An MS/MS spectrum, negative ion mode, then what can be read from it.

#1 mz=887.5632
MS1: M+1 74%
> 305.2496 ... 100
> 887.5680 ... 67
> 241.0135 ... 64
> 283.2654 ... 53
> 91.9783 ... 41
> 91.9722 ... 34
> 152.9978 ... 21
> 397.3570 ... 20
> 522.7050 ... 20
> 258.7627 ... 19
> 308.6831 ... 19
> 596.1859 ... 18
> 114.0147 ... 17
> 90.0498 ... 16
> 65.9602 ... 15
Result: Head-group and chain ions give phosphatidylinositol: PI 18:0_20:3, C47H85O13P, [M-H]-. RT 657 s. Collision energy 27.5.
Annotated peaks: 283.2654 C18H35O2- | 305.2496 C20H33O2- | 887.5680 precursor

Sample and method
Organism: Mus musculus
Mass spectrometer: Thermo Q Exactive Orbitrap
Material: blood plasma
Medium: control diet
Treatment: vehicle
Sample metadata: sample source: Plasma; chromatography: Reversed phase; Thermo Acclaim C30 (150 x 2.1mm,3um); diet: ctrl
Study: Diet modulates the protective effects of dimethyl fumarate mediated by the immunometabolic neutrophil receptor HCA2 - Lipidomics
